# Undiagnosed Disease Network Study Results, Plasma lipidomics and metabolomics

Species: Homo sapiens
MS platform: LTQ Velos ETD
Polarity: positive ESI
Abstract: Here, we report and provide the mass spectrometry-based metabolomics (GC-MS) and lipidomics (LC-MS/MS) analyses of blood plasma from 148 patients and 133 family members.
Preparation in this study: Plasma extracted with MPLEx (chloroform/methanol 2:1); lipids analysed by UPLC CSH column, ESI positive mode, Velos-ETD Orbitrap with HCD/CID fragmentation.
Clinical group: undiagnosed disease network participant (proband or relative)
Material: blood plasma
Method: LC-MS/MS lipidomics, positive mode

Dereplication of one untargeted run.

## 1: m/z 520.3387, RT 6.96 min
104.107|457(C5H14NO+) 184.073|999(C5H15NO4P+) 258.110|26 337.274|28 502.330|103(C26H49NO6P+) 520.340|234(precursor)
[M+H]+ of LPC 18:2, C26H50NO7P (rule-based lipid annotation).

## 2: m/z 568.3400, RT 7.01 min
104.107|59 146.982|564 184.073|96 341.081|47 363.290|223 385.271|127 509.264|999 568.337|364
Unknown.

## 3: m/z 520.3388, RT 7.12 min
104.107|400(C5H14NO+) 184.073|999(C5H15NO4P+) 258.110|25 337.274|24 502.329|97(C26H49NO6P+) 520.340|212(precursor)
Level 3: LPC 18:2 | C26H50NO7P | [M+H]+. Double-bond position and branching are not determined.

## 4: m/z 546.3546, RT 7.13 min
104.107|225(C5H14NO+) 184.073|999(C5H15NO4P+) 528.346|59(C28H51NO6P+) 546.356|117(precursor)
Level 3: LPC 20:3 | C28H52NO7P | [M+H]+.

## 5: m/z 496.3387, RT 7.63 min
104.107|469(C5H14NO+) 184.073|999(C5H15NO4P+) 258.110|30 313.274|39 478.330|113(C24H49NO6P+) 496.340|289(precursor)
Level 3: LPC 16:0 | C24H50NO7P | [M+H]+. The spectrum gives chain length, not branching or attachment site.

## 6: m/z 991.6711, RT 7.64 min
104.107|543(C5H14NO+) 125.000|24 184.073|875(C5H15NO4P+) 258.110|30 313.274|27 478.329|165(C24H49NO6P+) 496.340|999(C24H51NO7P+)
Composition C48H101N2O14P2+; not identified further. Class: Glycerophospholipids. (p = 0.99)

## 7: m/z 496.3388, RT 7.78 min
104.107|452(C5H14NO+) 184.073|999(C5H15NO4P+) 258.110|29 313.274|37 478.329|110(C24H49NO6P+) 496.340|271(precursor)
[M+H]+ of LPC 16:0, C24H50NO7P (rule-based lipid annotation).

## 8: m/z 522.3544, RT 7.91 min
104.107|460(C5H14NO+) 184.073|999(C5H15NO4P+) 258.110|28 339.289|35 504.345|113(C26H51NO6P+) 522.356|268(precursor)
lysophosphatidylcholine; LPC 18:1; C26H52NO7P; [M+H]+. Double-bond position and branching are not determined.

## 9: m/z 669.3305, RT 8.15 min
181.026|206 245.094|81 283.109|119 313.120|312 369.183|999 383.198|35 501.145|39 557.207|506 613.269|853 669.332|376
No annotation.

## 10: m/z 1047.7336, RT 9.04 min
104.107|547(C5H14NO+) 125.000|31 184.073|999(C5H15NO4P+) 185.077|42 258.110|34 341.305|27 506.361|165 507.364|47 524.372|943 525.375|262
Composition C52H109N2O14P2+; not identified further. Class: Glycerophospholipids. (p = 0.99)

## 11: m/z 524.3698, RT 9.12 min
104.107|490(C5H14NO+) 184.073|999(C5H15NO4P+) 258.110|27 341.305|35 506.360|123(C26H53NO6P+) 524.371|303(precursor)
Level 3: LPC 18:0 | C26H54NO7P | [M+H]+.

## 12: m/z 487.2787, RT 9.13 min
146.982|215(C2H5NaO4P+) 176.992|5 341.305|158(C21H41O3+) 363.288|5 443.253|29(C21H41NaO6P+) 487.280|999(precursor)
C23H45NaO7P+; most likely C23H45O7P as [M+Na]+. No structure assigned. Class: Glycerophospholipids. (p = 0.90).
Possible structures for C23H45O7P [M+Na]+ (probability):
- CCCCCCCCCCCCCCCCCC(=O)OCC(O)COP1(=O)OCCO1 (in silico): 19%
- something else: 81%

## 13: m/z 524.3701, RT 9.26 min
104.107|468(C5H14NO+) 184.073|999(C5H15NO4P+) 258.110|31 341.305|32 506.360|111(C26H53NO6P+) 524.371|295(precursor)
LPC 18:0, C26H54NO7P, [M+H]+; lysophosphatidylcholine by its class-specific fragments.

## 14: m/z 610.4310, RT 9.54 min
141.018|73(C6H5O4+) 151.075|999(C9H11O2+) 167.070|109(C9H11O3+) 168.073|41 175.075|60(C11H11O2+) 355.069|122 417.373|122(C28H49O2+) 434.372|115 443.855|62 482.375|91
C34H60NO8+; most likely C34H56O8 as [M+NH4]+. No structure assigned. Class: Prenol lipids. (p = 0.91).
Possible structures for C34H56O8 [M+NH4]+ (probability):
- Cc1c(OC2OC(C(=O)O)C(O)C(O)C2O)cc2c(c1C)OC(C)(CCCC(C)CCCC(C)CCCC(C)C)CC2 (in silico): 14%
- something else: 86%

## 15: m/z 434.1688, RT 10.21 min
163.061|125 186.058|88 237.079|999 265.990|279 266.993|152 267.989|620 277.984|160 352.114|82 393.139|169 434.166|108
Not annotated.

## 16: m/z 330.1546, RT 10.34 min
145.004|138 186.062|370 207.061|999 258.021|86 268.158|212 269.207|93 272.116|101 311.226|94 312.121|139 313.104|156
Unassigned.

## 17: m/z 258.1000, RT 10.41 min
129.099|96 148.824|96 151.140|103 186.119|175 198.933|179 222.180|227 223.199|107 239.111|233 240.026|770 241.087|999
No confident match or formula.

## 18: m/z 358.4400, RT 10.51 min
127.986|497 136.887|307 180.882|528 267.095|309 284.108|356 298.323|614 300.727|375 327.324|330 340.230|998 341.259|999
No confident match or formula.

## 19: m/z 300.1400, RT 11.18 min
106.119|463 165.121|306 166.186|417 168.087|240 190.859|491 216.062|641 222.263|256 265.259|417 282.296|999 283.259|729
No confident match or formula.

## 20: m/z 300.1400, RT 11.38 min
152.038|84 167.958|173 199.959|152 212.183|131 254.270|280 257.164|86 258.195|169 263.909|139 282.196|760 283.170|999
No annotation.

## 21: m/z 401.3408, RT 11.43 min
97.065|237(C6H9O+) 177.127|336(C12H17O+) 207.211|73(C15H27+) 229.159|50(C16H21O+) 257.190|83(C18H25O+) 271.206|95(C19H27O+) 287.274|51(C21H35+) 365.320|180(C27H41+) 383.331|999(C27H43O+) 401.341|838(precursor)
[M+H]+ of C27H44O2. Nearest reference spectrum 7-alpha-hydroxy-4-cholesten-3-one, CC(C)CCCC(C)C1CCC2C3C(O)CC4=CC(=O)CCC4(C)C3CCC12C; the fit is partial, so an isomer is as likely. Could also be 7alpha-Hydroxy-4-cholesten-3-one (CC(C)CCCC(C)C1CCC2C3C(O)C=C4CC(=O)CCC4(C)C3CCC12C).

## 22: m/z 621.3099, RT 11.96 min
215.143|217(C15H19O+) 223.052|295(C11H12O3P+) 271.206|399(C19H27O+) 279.114|422(C15H20O3P+) 335.177|246(C19H28O3P+) 433.154|228(C19H31O7P2+) 453.123|372(C21H27O7P2+) 509.186|886(C25H35O7P2+) 565.249|100(C29H43O7P2+) 621.310|999(precursor)
C33H51O7P2+; most likely C33H50O7P2 as [M+H]+. No structure assigned. (p = 0.96).
Possible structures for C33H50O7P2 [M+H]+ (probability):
- CC(C)(C)c1ccc(OP2OCC3(CO2)COP(=O)(Oc2ccc(C(C)(C)C)cc2C(C)(C)C)OC3)c(C(C)(C)C)c1: 30%
- CC(C)(C)c1ccc(OP2(=O)OCC3(CO2)COP(=O)(c2ccc(C(C)(C)C)cc2C(C)(C)C)OC3)c(C(C)(C)C)c1 (in silico): 4%
- something else: 66%

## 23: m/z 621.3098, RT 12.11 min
215.143|207(C15H19O+) 223.052|323(C11H12O3P+) 271.206|378(C19H27O+) 279.114|432(C15H20O3P+) 335.177|256(C19H28O3P+) 433.154|235(C19H31O7P2+) 453.123|391(C21H27O7P2+) 509.186|912(C25H35O7P2+) 565.249|106(C29H43O7P2+) 621.310|999(precursor)
C33H51O7P2+; most likely C33H50O7P2 as [M+H]+. No structure assigned. Class: Benzene and substituted derivatives. (p = 0.96).
Possible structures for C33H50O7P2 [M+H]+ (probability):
- CC(C)(C)c1ccc(OP2OCC3(CO2)COP(=O)(Oc2ccc(C(C)(C)C)cc2C(C)(C)C)OC3)c(C(C)(C)C)c1: 30%
- CC(C)(C)c1ccc(OP2(=O)OCC3(CO2)COP(=O)(c2ccc(C(C)(C)C)cc2C(C)(C)C)OC3)c(C(C)(C)C)c1 (in silico): 4%
- something else: 66%

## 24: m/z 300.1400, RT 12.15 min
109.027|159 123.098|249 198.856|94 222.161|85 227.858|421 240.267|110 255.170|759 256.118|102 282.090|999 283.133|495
Unknown.

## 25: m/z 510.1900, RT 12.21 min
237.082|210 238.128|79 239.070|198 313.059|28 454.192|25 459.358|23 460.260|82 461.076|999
No confident match or formula.

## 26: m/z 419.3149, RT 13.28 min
138.993|36 149.023|999(C8H5O3+) 271.117|24 380.079|27 419.314|101(precursor)
C26H43O4+; most likely C26H42O4 as [M+H]+. No structure assigned. (p = 0.95).
Possible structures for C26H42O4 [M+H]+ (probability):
- Diisononyl phthalate, CC(C)CCCCCCOC(=O)c1ccccc1C(=O)OCCCCCCC(C)C: 29%
- CCCCC(C)COC(=O)c1ccccc1C(=O)OCCC(C)CC(C)CCCC: 7%
- 2-O-butan-2-yl 1-O-tetradecyl benzene-1,2-dicarboxylate, CCCCCCCCCCCCCCOC(=O)c1ccccc1C(=O)OC(C)CC: 5%
- Dinonyl phthalate, CCCCCCCCCOC(=O)c1ccccc1C(=O)OCCCCCCCCC: 5%
- Octyl decyl phthalate, CCCCCCCCCCOC(=O)c1ccccc1C(=O)OCCCCCCCC: 5%
- something else: 49%

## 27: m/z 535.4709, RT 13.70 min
95.085|256(C7H11+) 97.101|148(C7H13+) 109.101|300(C8H13+) 121.101|210(C9H13+) 123.117|132(C9H15+) 135.117|168(C10H15+) 191.179|109(C14H23+) 209.190|228(C14H25O+) 253.253|102(C17H33O+) 535.472|999(precursor)
Composition C34H63O4+; not identified further. Class: Glycerolipids. (p = 0.95)

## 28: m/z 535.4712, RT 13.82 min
95.085|284(C7H11+) 97.101|179(C7H13+) 109.101|322(C8H13+) 121.101|233(C9H13+) 123.117|137(C9H15+) 135.117|192(C10H15+) 191.180|118(C14H23+) 209.190|223(C14H25O+) 253.253|96(C17H33O+) 535.472|999(precursor)
Composition C34H63O4+; not identified further. Class: Glycerolipids. (p = 0.95)

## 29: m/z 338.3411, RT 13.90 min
97.101|155(C7H13+) 109.101|90(C8H13+) 111.117|116(C8H15+) 114.091|105(C6H12NO+) 128.107|107(C7H14NO+) 135.117|114(C10H15+) 149.132|111(C11H17+) 303.305|312(C22H39+) 321.315|350(C22H41O+) 338.342|999(precursor)
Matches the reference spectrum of FA 22:1 amide: C22H43NO, ion [M+H]+. The chain is known only by its carbons and double bonds. Compound class: fatty acid amide.

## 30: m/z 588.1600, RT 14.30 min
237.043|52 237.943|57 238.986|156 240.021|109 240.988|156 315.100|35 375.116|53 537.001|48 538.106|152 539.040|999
Not annotated.

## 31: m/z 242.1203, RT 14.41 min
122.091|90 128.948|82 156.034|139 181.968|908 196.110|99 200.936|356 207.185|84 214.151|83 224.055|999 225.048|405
No annotation.

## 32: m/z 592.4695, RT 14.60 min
104.107|999(C5H14NO+) 125.000|39 184.073|214(C5H15NO4P+) 592.469|666(precursor)
Lipid LPC O-24:1 (C32H66NO6P, [M+H]+); chains and positions are not fixed. (p = 0.94)

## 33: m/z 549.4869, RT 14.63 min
95.085|269(C7H11+) 97.101|130(C7H13+) 109.101|202(C8H13+) 121.101|168(C9H13+) 123.117|140(C9H15+) 135.117|143(C10H15+) 137.133|92(C10H17+) 237.221|193(C16H29O+) 239.237|128(C16H31O+) 549.487|999(precursor)
C35H65O4+; most likely C35H66O5 as [M+H-H2O]+. No structure assigned. Class: Glycerolipids. (p = 0.92)

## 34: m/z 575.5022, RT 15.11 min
93.070|67(C7H9+) 95.085|397(C7H11+) 97.101|90(C7H13+) 109.101|272(C8H13+) 121.101|82(C9H13+) 123.117|185(C9H15+) 137.133|94(C10H17+) 239.237|124(C16H31O+) 263.237|145(C18H31O+) 575.504|999(precursor)
Composition C37H67O4+; not identified further. Class: Glycerolipids. (p = 0.99)

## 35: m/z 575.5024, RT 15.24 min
95.085|400(C7H11+) 97.101|85(C7H13+) 109.101|255(C8H13+) 121.101|82(C9H13+) 123.117|205(C9H15+) 135.117|70(C10H15+) 137.133|96(C10H17+) 239.237|109(C16H31O+) 263.237|150(C18H31O+) 575.504|999(precursor)
Composition C37H67O4+; not identified further. Class: Glycerolipids. (p = 0.99)

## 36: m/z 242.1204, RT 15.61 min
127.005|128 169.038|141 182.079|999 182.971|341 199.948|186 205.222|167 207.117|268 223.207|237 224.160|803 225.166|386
Unassigned.

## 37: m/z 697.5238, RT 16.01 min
146.982|143(C2H5NaO4P+) 474.467|29 492.477|32 514.460|999(C32H61NNaO2+) 638.453|491(C34H66NNaO6P+) 697.527|41(precursor)
Lipid SM 32:1;O2 (C37H75N2O6P, [M+Na]+); chains and positions are not fixed. (p = 0.97)

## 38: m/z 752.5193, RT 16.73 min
146.982|938(C2H5NaO4P+) 184.073|128 465.238|59(C23H39NaO6P+) 547.472|508(C35H63O4+) 569.455|999 693.447|335(C37H67NaO8P+) 752.521|122(precursor)
C40H76NNaO8P+; most likely C40H76NO8P as [M+Na]+. No structure assigned. Class: Glycerophospholipids. (p = 0.99)
